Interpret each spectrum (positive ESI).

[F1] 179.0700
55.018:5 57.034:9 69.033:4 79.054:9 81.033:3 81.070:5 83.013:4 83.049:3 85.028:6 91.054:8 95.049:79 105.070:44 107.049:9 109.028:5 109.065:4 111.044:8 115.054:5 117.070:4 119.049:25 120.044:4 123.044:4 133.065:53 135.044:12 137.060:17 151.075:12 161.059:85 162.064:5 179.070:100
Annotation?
Composition C10H11O3+; not identified further. Confidence 1.00. Eluted at 0.6 min.
Peak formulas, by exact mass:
- 55.018: C3H3O+
- 57.034: C3H5O+
- 69.033: C4H5O+
- 79.054: C6H7+
- 81.070: C6H9+
- 83.013: C4H3O2+
- 83.049: C5H7O+
- 85.028: C4H5O2+
- 91.054: C7H7+
- 95.049: C6H7O+
- 105.070: C8H9+
- 107.049: C7H7O+
- 109.028: C6H5O2+
- 109.065: C7H9O+
- 111.044: C6H7O2+
- 115.054: C9H7+
- 117.070: C9H9+
- 119.049: C8H7O+
- 123.044: C7H7O2+
- 133.065: C9H9O+
- 135.044: C8H7O2+
- 137.060: C8H9O2+
- 151.075: C9H11O2+
- 161.059: C10H9O2+
- 179.070: precursor

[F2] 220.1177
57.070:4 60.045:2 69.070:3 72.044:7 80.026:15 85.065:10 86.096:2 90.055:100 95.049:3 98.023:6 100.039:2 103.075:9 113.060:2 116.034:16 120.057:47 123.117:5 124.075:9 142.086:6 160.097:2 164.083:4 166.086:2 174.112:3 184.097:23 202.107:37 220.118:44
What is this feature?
[M+H]+, C9H17NO5, CC(C)(CO)C(O)C(=O)NCCC(=O)O, pantothenic acid [level 2] Regioisomers cannot be ruled out by MS2. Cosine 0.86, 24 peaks. Eluted at 0.6 min.
Peak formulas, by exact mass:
- 57.070: C4H9+
- 69.070: C5H9+
- 72.044: C3H6NO+
- 85.065: C5H9O+
- 86.096: C5H12N+
- 90.055: C3H8NO2+
- 95.049: C6H7O+
- 98.023: C4H4NO2+
- 100.039: C4H6NO2+
- 103.075: C5H11O2+
- 113.060: C6H9O2+
- 116.034: C4H6NO3+
- 124.075: C7H10NO+
- 142.086: C7H12NO2+
- 160.097: C7H14NO3+
- 166.086: C9H12NO2+
- 174.112: C8H16NO3+
- 184.097: C9H14NO3+
- 202.107: C9H16NO4+
- 220.118: precursor

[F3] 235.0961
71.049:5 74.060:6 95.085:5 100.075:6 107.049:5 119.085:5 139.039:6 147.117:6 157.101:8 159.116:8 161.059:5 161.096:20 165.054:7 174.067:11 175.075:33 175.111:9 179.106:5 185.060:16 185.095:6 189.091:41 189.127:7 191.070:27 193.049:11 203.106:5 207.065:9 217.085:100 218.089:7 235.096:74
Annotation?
Ion C13H15O4+, likely [M+H]+ of C13H14O4; structure open. Confidence 0.82. Eluted at 0.6 min.
Peak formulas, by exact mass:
- 71.049: C4H7O+
- 95.085: C7H11+
- 107.049: C7H7O+
- 119.085: C9H11+
- 139.039: C7H7O3+
- 147.117: C11H15+
- 157.101: C12H13+
- 161.059: C10H9O2+
- 161.096: C11H13O+
- 165.054: C9H9O3+
- 174.067: C11H10O2+•
- 175.075: C11H11O2+
- 179.106: C11H15O2+
- 185.060: C12H9O2+
- 189.091: C12H13O2+
- 191.070: C11H11O3+
- 193.049: C10H9O4+
- 207.065: C11H11O4+
- 217.085: C13H13O3+
- 235.096: precursor

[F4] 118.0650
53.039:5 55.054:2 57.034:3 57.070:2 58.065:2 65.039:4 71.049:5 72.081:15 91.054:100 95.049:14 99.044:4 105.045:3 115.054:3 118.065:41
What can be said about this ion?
Composition C8H8N+; not identified further. Confidence 1.00. Eluted at 0.6 min.
Peak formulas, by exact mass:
- 53.039: C4H5+
- 91.054: C7H7+
- 118.065: precursor

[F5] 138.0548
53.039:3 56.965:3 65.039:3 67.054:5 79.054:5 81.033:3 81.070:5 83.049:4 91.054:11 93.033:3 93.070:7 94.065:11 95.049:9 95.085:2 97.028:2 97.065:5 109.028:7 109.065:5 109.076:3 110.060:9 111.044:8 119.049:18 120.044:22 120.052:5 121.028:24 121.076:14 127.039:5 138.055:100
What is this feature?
Composition C7H8NO2+; not identified further. Confidence 1.00. Eluted at 0.6 min.
Peak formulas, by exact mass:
- 53.039: C4H5+
- 65.039: C5H5+
- 67.054: C5H7+
- 79.054: C6H7+
- 81.033: C5H5O+
- 83.049: C5H7O+
- 93.033: C6H5O+
- 94.065: C6H8N+
- 95.049: C6H7O+
- 97.028: C5H5O2+
- 109.028: C6H5O2+
- 110.060: C6H8NO+
- 111.044: C6H7O2+
- 120.044: C7H6NO+
- 121.028: C7H5O2+
- 138.055: precursor

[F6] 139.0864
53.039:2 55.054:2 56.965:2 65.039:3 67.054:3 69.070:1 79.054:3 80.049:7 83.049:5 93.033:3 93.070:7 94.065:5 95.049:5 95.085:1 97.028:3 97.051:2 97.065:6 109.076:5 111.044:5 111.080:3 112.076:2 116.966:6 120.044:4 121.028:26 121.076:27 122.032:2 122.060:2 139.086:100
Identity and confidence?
Composition C7H11N2O+; not identified further. Confidence 0.93. Eluted at 0.7 min.
Peak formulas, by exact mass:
- 53.039: C4H5+
- 55.054: C4H7+
- 65.039: C5H5+
- 67.054: C5H7+
- 69.070: C5H9+
- 79.054: C6H7+
- 80.049: C5H6N+
- 83.049: C5H7O+
- 93.033: C6H5O+
- 94.065: C6H8N+
- 95.049: C6H7O+
- 97.065: C6H9O+
- 109.076: C6H9N2+
- 112.076: C6H10NO+
- 121.076: C7H9N2+
- 122.060: C7H8NO+
- 139.086: precursor

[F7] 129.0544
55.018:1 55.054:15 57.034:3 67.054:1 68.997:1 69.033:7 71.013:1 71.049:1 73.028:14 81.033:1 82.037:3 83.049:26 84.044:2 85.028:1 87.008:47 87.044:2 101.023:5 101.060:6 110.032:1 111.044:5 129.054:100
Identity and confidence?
Composition C6H9O3+; not identified further. May be an in-source fragment. Confidence 1.00. Eluted at 0.7 min.
Peak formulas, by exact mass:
- 55.054: C4H7+
- 57.034: C3H5O+
- 69.033: C4H5O+
- 73.028: C3H5O2+
- 83.049: C5H7O+
- 87.008: C3H3O3+
- 101.023: C4H5O3+
- 101.060: C5H9O2+
- 111.044: C6H7O2+
- 129.054: precursor

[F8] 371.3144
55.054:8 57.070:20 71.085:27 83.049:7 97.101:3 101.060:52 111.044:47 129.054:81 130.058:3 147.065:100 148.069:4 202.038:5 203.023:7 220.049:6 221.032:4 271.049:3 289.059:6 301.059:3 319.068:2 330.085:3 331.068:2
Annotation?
Formula C22H42O4, ion [M+H]+. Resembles Di(2-ethylhexyl) adipate (CCCCC(CC)COC(=O)CCCCC(=O)OCC(CC)CCCC) but not peak for peak; possibly an isomer. Class: Lipids and lipid-like molecules / Fatty Acyls. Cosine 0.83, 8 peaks. Eluted at 0.7 min.
Peak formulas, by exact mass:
- 55.054: C4H7+
- 57.070: C4H9+
- 71.085: C5H11+
- 83.049: C5H7O+
- 101.060: C5H9O2+
- 111.044: C6H7O2+
- 129.054: C6H9O3+
- 147.065: C6H11O4+

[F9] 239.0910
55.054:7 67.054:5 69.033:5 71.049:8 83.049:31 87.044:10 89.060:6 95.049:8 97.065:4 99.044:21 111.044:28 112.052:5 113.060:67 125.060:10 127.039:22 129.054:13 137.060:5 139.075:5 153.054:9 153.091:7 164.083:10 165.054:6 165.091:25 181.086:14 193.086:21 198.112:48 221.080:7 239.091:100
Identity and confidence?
Ion C12H15O5+, likely [M+H]+ of C12H14O5; structure open. Confidence 0.95. Eluted at 0.9 min.
Ranked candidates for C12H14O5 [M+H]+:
- 4-(2,5-dimethyl-4-oxofuran-3-yl)oxy-2,5-dimethylfuran-3-one, CC1=C(OC2=C(C)OC(C)C2=O)C(=O)C(C)O1 (0.13)
- other (0.87)
Peak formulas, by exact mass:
- 55.054: C4H7+
- 67.054: C5H7+
- 69.033: C4H5O+
- 71.049: C4H7O+
- 83.049: C5H7O+
- 87.044: C4H7O2+
- 89.060: C4H9O2+
- 95.049: C6H7O+
- 97.065: C6H9O+
- 99.044: C5H7O2+
- 111.044: C6H7O2+
- 113.060: C6H9O2+
- 125.060: C7H9O2+
- 127.039: C6H7O3+
- 129.054: C6H9O3+
- 137.060: C8H9O2+
- 139.075: C8H11O2+
- 153.054: C8H9O3+
- 153.091: C9H13O2+
- 164.083: C10H12O2+•
- 165.054: C9H9O3+
- 165.091: C10H13O2+
- 181.086: C10H13O3+
- 193.086: C11H13O3+
- 221.080: C12H13O4+
- 239.091: precursor

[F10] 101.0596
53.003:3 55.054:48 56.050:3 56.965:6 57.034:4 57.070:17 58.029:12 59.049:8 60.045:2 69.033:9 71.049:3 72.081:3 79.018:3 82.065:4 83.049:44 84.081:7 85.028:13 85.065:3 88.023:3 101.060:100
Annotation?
Precursor ion composition C5H9O2+; no structure assigned. Eluted at 0.9 min.
Peak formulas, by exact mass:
- 53.003: C3HO+
- 55.054: C4H7+
- 57.034: C3H5O+
- 57.070: C4H9+
- 59.049: C3H7O+
- 69.033: C4H5O+
- 71.049: C4H7O+
- 83.049: C5H7O+
- 85.028: C4H5O2+
- 101.060: precursor

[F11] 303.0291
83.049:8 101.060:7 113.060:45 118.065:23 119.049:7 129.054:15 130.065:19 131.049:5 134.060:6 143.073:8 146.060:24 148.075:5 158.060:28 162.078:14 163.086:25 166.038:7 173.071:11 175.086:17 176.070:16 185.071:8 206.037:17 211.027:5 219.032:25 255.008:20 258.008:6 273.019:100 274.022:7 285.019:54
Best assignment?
Ion C12H13Cl2N2O3+, likely [M+H]+ of C12H12Cl2N2O3; structure open. Confidence 0.91. Eluted at 0.9 min.
Peak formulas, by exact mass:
- 83.049: C5H7O+
- 101.060: C5H9O2+
- 113.060: C6H9O2+
- 118.065: C8H8N+
- 119.049: C8H7O+
- 129.054: C6H9O3+
- 130.065: C9H8N+
- 131.049: C9H7O+
- 134.060: C8H8NO+
- 146.060: C9H8NO+
- 148.075: C9H10NO+
- 158.060: C10H8NO+
- 162.078: C9H10N2O+•
- 163.086: C9H11N2O+
- 173.071: C10H9N2O+
- 175.086: C10H11N2O+
- 176.070: C10H10NO2+
- 185.071: C11H9N2O+
- 206.037: C11H9ClNO+
- 219.032: C11H8ClN2O+
- 255.008: C11H9Cl2N2O+
- 258.008: C11H10Cl2NO2+
- 273.019: C11H11Cl2N2O2+
- 285.019: C12H11Cl2N2O2+

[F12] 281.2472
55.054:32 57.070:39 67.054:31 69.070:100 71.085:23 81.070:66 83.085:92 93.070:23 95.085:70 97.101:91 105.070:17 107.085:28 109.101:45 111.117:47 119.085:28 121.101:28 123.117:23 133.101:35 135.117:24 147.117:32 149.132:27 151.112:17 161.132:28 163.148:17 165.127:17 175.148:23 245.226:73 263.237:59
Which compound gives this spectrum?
Composition C18H33O2+; not identified further. Likely class: Fatty Acyls. Confidence 1.00. Eluted at 0.9 min.
Peak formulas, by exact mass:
- 55.054: C4H7+
- 57.070: C4H9+
- 67.054: C5H7+
- 69.070: C5H9+
- 71.085: C5H11+
- 81.070: C6H9+
- 83.085: C6H11+
- 93.070: C7H9+
- 95.085: C7H11+
- 97.101: C7H13+
- 105.070: C8H9+
- 107.085: C8H11+
- 109.101: C8H13+
- 111.117: C8H15+
- 119.085: C9H11+
- 123.117: C9H15+
- 133.101: C10H13+
- 135.117: C10H15+
- 147.117: C11H15+
- 149.132: C11H17+
- 151.112: C10H15O+
- 163.148: C12H19+
- 165.127: C11H17O+
- 245.226: C18H29+
- 263.237: C18H31O+

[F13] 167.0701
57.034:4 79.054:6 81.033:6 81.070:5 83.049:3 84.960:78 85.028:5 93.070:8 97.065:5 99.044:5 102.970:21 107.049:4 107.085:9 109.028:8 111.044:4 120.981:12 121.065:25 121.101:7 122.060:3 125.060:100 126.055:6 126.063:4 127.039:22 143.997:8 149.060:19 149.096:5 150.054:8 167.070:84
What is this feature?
Composition C9H11O3+; not identified further. Confidence 1.00. Eluted at 0.9 min.
Peak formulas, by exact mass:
- 79.054: C6H7+
- 81.033: C5H5O+
- 81.070: C6H9+
- 85.028: C4H5O2+
- 93.070: C7H9+
- 97.065: C6H9O+
- 99.044: C5H7O2+
- 107.049: C7H7O+
- 109.028: C6H5O2+
- 121.065: C8H9O+
- 125.060: C7H9O2+
- 127.039: C6H7O3+
- 149.060: C9H9O2+
- 167.070: precursor

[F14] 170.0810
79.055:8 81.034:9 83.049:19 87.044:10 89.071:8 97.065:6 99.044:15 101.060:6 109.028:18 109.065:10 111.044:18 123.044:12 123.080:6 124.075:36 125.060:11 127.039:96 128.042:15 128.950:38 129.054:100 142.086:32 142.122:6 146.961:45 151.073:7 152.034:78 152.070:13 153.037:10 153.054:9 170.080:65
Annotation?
Composition C8H12NO3+; not identified further. Confidence 0.99. Eluted at 0.9 min.
Peak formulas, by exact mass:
- 79.055: C6H7+
- 81.034: C5H5O+
- 83.049: C5H7O+
- 87.044: C4H7O2+
- 97.065: C6H9O+
- 99.044: C5H7O2+
- 101.060: C5H9O2+
- 109.028: C6H5O2+
- 109.065: C7H9O+
- 111.044: C6H7O2+
- 123.044: C7H7O2+
- 124.075: C7H10NO+
- 125.060: C7H9O2+
- 127.039: C6H7O3+
- 129.054: C6H9O3+
- 142.086: C7H12NO2+
- 152.070: C8H10NO2+
- 153.054: C8H9O3+
- 170.080: precursor

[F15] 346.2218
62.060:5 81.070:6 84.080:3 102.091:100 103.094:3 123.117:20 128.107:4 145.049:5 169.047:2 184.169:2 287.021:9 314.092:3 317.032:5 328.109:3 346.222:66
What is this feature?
Ion C17H32NO6+, likely [M+H]+ of C17H31NO6; structure open. Confidence 0.97. Eluted at 1.0 min.
Ranked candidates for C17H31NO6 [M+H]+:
- CC1(C)CC(OC(=O)CCC(=O)OCCO)CC(C)(C)N1CCO (in silico) (0.16)
- CC1(C)CC(OCCOC(=O)CCC(=O)O)CC(C)(C)N1CCO (in silico) (0.05)
- other (0.79)
Peak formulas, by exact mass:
- 62.060: C2H8NO+
- 81.070: C6H9+
- 102.091: C5H12NO+
- 123.117: C9H15+
- 128.107: C7H14NO+
- 145.049: C6H9O4+
- 346.222: precursor

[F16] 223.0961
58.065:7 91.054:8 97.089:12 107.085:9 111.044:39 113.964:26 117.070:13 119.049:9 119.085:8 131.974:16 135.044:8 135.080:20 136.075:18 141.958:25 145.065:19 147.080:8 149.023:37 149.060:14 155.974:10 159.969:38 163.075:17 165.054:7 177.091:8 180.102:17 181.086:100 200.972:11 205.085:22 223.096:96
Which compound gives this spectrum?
Ion C12H15O4+, likely [M+H]+ of C12H14O4; structure open. Confidence 0.94. Eluted at 1.0 min.
Peak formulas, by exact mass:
- 91.054: C7H7+
- 107.085: C8H11+
- 111.044: C6H7O2+
- 117.070: C9H9+
- 119.049: C8H7O+
- 119.085: C9H11+
- 135.044: C8H7O2+
- 135.080: C9H11O+
- 145.065: C10H9O+
- 147.080: C10H11O+
- 149.023: C8H5O3+
- 149.060: C9H9O2+
- 163.075: C10H11O2+
- 165.054: C9H9O3+
- 177.091: C11H13O2+
- 181.086: C10H13O3+
- 205.085: C12H13O3+
- 223.096: precursor

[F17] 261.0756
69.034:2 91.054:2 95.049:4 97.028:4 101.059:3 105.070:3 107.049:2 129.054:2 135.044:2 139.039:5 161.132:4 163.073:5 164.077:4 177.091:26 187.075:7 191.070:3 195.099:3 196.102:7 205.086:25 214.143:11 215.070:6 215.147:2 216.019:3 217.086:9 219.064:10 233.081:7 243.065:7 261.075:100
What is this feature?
Composition C14H13O5+; not identified further. Confidence 0.99. Eluted at 1.0 min.
Ranked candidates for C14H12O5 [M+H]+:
- COc1cc(O)c2c(=O)oc3c(c2c1)C(=O)CC3C (0.05)
- 1-deoxyrubralactone, COc1cc(O)c2c(=O)oc3c(c2c1)C(C)CC3=O (0.05)
- 6-hydroxy-2,3,8-trimethyl-4-oxochromene-5,7-dicarbaldehyde, Cc1oc2c(C)c(C=O)c(O)c(C=O)c2c(=O)c1C (0.04)
- other (0.86)
Peak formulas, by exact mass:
- 69.034: C4H5O+
- 91.054: C7H7+
- 95.049: C6H7O+
- 97.028: C5H5O2+
- 105.070: C8H9+
- 107.049: C7H7O+
- 129.054: C6H9O3+
- 135.044: C8H7O2+
- 139.039: C7H7O3+
- 177.091: C11H13O2+
- 187.075: C12H11O2+
- 191.070: C11H11O3+
- 205.086: C12H13O3+
- 215.070: C13H11O3+
- 217.086: C13H13O3+
- 219.064: C12H11O4+
- 233.081: C13H13O4+
- 243.065: C14H11O4+
- 261.075: precursor

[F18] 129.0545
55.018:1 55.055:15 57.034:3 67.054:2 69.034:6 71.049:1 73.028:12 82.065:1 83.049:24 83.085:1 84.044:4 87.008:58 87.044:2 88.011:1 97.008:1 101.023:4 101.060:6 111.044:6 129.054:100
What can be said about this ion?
Composition C6H9O3+; not identified further. May be an in-source fragment. Confidence 1.00. Eluted at 1.0 min.
Peak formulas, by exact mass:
- 55.055: C4H7+
- 57.034: C3H5O+
- 69.034: C4H5O+
- 73.028: C3H5O2+
- 83.049: C5H7O+
- 87.008: C3H3O3+
- 101.023: C4H5O3+
- 101.060: C5H9O2+
- 111.044: C6H7O2+
- 129.054: precursor

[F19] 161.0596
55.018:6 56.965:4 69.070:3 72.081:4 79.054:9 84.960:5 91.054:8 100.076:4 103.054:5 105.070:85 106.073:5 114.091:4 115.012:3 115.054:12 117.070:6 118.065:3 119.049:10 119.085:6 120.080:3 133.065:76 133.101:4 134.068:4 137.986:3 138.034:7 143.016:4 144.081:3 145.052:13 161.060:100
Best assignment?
Composition C10H9O2+; not identified further. Confidence 1.00. Eluted at 1.0 min.
Peak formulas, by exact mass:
- 55.018: C3H3O+
- 79.054: C6H7+
- 91.054: C7H7+
- 103.054: C8H7+
- 105.070: C8H9+
- 115.054: C9H7+
- 117.070: C9H9+
- 119.049: C8H7O+
- 133.065: C9H9O+
- 161.060: precursor

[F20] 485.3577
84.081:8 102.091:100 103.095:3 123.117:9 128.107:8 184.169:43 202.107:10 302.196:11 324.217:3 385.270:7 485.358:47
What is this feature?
Ion C26H49N2O6+, likely [M+H]+ of C26H48N2O6; structure open. Likely class: Piperidines. Confidence 0.97. Eluted at 1.1 min.
Ranked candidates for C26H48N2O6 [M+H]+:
- CC1(C)CC(OC(=O)CCC(=O)OC2CC(C)(C)N(CCO)C(C)(C)C2)CC(C)(C)N1CCO (0.49)
- CCON1C(C)(C)CC(OC(=O)CCC(=O)OC2CC(C)(C)N(OCC)C(C)(C)C2)CC1(C)C (0.05)
- other (0.46)
Peak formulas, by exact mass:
- 84.081: C5H10N+
- 102.091: C5H12NO+
- 123.117: C9H15+
- 128.107: C7H14NO+
- 184.169: C11H22NO+
- 202.107: C9H16NO4+
- 302.196: C15H28NO5+
- 385.270: C20H37N2O5+
- 485.358: precursor

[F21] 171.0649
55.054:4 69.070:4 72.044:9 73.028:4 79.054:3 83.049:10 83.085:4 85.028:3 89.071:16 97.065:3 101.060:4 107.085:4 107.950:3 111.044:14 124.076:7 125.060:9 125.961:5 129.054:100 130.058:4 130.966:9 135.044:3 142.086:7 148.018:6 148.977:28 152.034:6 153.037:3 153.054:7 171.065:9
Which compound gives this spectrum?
Ion C8H11O4+, likely [M+H]+ of C8H10O4; structure open. Confidence 0.94. Eluted at 1.1 min.
Ranked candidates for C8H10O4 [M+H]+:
- CC(=O)OC1=C(C)OC(C)C1=O (0.16)
- other (0.84)
Peak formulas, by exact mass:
- 73.028: C3H5O2+
- 83.049: C5H7O+
- 83.085: C6H11+
- 101.060: C5H9O2+
- 111.044: C6H7O2+
- 125.060: C7H9O2+
- 129.054: C6H9O3+
- 153.054: C8H9O3+
- 171.065: precursor

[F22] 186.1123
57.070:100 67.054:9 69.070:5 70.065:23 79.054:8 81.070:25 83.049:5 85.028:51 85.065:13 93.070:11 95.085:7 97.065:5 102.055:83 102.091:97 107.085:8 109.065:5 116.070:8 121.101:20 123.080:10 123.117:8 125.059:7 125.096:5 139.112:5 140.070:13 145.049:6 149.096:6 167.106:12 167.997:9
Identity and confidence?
Composition C9H16NO3+; not identified further. Confidence 0.99. Eluted at 1.1 min.
Peak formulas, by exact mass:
- 57.070: C4H9+
- 67.054: C5H7+
- 69.070: C5H9+
- 70.065: C4H8N+
- 79.054: C6H7+
- 81.070: C6H9+
- 83.049: C5H7O+
- 85.028: C4H5O2+
- 85.065: C5H9O+
- 93.070: C7H9+
- 95.085: C7H11+
- 97.065: C6H9O+
- 102.055: C4H8NO2+
- 102.091: C5H12NO+
- 107.085: C8H11+
- 109.065: C7H9O+
- 116.070: C5H10NO2+
- 123.080: C8H11O+
- 125.059: C7H9O2+
- 125.096: C8H13O+
- 140.070: C7H10NO2+

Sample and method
Species: Alternaria
Instrument: Q Exactive
Run details: time: 3 weeks; extract: ethyl acetate; material: fungal culture extract; method: C18 reverse phase, positive ESI, Q Exactive
Data set: Chemical and Genetic Fungal Diversity
Keywords: LCMS, ALTERNARIA
